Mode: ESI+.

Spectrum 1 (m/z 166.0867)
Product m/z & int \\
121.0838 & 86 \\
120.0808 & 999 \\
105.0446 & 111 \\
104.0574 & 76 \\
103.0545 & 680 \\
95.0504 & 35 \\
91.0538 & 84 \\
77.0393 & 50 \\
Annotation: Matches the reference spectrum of Phenylalanine. Formula C9H11NO2, ion [M+H]+, structure NC(Cc1ccccc1)C(=O)O. Belongs to Organic acids and derivatives > Carboxylic acids and derivatives. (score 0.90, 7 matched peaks). RT = 0.9 min.
Fragment ions: 91.0538 = C7H7+ benzyl/tropylium; 103.0545 = C8H7+; 120.0808 = C8H10N+ phenylalanine immonium

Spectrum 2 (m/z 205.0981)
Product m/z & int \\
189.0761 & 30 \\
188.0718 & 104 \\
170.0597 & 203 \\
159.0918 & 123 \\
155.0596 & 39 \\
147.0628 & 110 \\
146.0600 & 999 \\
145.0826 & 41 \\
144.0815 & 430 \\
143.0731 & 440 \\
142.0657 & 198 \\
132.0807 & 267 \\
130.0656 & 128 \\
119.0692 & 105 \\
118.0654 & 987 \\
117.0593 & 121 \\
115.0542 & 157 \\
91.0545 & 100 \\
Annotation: Level 2: Tryptophan | C11H12N2O2 | [M+H]+ | NC(Cc1c[nH]c2ccccc12)C(=O)O. (Organoheterocyclic compounds > Indoles and derivatives). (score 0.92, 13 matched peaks). RT = 1.8 min.
Fragment ions: 91.0545 = C7H7+; 115.0542 = C9H7+; 118.0654 = C8H8N+ (piece *c1c[nH]c2ccccc12); 130.0656 = C9H8N+ indolylmethyl (quinolinium); 132.0807 = C9H10N+ (piece *Cc1c[nH]c2ccccc12); 142.0657 = C10H8N+; 143.0731 = C10H9N+•; 144.0815 = C10H10N+; 146.0600 = C9H8NO+; 159.0918 = C10H11N2+ tryptophan immonium; 170.0597 = C11H8NO+; 188.0718 = C11H10NO2+

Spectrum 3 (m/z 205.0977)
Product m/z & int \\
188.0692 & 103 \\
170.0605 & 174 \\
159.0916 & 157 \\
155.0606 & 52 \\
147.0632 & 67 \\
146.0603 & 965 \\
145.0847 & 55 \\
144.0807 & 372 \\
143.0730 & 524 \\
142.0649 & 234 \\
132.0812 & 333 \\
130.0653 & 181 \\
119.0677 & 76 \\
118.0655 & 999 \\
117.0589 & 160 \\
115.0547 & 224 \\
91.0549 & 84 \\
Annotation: Neutral formula C11H12N2O2 ([M+H]+); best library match Tryptophan, SMILES NC(Cc1c[nH]c2ccccc12)C(=O)O. Belongs to Organoheterocyclic compounds / Indoles and derivatives. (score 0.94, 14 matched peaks). RT = 1.8 min.
Fragment ions: 91.0549 = C7H7+; 115.0547 = C9H7+; 118.0655 = C8H8N+ (piece *c1c[nH]c2ccccc12); 130.0653 = C9H8N+ indolylmethyl (quinolinium); 132.0812 = C9H10N+ (piece *Cc1c[nH]c2ccccc12); 142.0649 = C10H8N+; 143.0730 = C10H9N+•; 144.0807 = C10H10N+; 146.0603 = C9H8NO+; 159.0916 = C10H11N2+ tryptophan immonium; 170.0605 = C11H8NO+

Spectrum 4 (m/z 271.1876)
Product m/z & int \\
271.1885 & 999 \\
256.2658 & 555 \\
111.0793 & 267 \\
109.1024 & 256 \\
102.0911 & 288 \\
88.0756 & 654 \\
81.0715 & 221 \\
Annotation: Not annotated. RT = 5.6 min

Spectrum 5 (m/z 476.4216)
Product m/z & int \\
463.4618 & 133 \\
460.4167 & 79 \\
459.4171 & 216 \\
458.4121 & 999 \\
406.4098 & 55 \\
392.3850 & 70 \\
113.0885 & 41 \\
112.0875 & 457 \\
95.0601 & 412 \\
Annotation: Ion C29H54N3O2+, likely [M+H]+ of C29H53N3O2; structure open. Likely class: Fatty Acyls. RT = 7.0 min.
Fragment ions: 95.0601 = C5H7N2+; 112.0875 = C5H10N3+; 458.4121 = C29H52N3O+

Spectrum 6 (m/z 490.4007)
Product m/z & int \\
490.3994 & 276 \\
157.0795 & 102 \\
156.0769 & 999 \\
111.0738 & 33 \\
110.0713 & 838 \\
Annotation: The ion is C29H52N3O3+. Likely class: Carboxylic acids and derivatives. RT = 7.8 min.
Fragment ions: 110.0713 = C5H8N3+; 156.0769 = C6H10N3O2+; 490.3994 = precursor

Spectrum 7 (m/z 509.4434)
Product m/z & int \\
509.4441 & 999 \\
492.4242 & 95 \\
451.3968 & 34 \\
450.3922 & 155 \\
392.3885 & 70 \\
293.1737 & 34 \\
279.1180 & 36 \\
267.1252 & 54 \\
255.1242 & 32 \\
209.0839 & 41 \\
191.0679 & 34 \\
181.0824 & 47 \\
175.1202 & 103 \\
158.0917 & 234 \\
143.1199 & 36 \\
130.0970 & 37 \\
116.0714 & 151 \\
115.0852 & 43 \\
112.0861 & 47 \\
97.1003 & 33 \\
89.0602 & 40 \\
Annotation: Ion C29H57N4O3+, likely [M+H]+ of C29H56N4O3; structure open. Likely class: Carboxylic acids and derivatives. RT = 7.8 min.
Fragment ions: 116.0714 = C5H10NO2+; 130.0970 = C5H12N3O+; 158.0917 = C6H12N3O2+; 392.3885 = C26H50NO+; 450.3922 = C26H50N4O2+•; 509.4441 = precursor

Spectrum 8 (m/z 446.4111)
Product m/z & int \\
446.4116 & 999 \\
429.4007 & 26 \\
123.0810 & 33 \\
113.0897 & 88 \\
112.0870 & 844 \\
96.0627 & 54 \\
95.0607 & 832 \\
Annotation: Ion C28H52N3O+, likely [M+H]+ of C28H51N3O; structure open. Likely class: Fatty Acyls. RT = 7.9 min.
Fragment ions: 95.0607 = C5H7N2+; 112.0870 = C5H10N3+; 446.4116 = precursor
Candidates for C28H51N3O [M+H]+, with the chance of each: C=CCCCCCCCCCCCCCCCCCCCCC(=O)NCCc1ncc[nH]1 (in silico), p=19%; something else, p=81%

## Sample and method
Instrument: maXis
Preparation in this study: Fatty acids chemically coupled to amines; crude mixtures analysed by LC-MS/MS on a Bruker maXis Q-ToF in positive mode, Kinetex polar C18 column, water/acetonitrile with 0.1% formic acid gradient.
Sample: run type: standard; material: synthetic N-acyl amide mixture from C24:1 fatty acid; method: LC-MS/MS positive mode, maXis Q-ToF
Study: Synthetic mixtures of acyl amides
Keywords: acyl amides, lipid
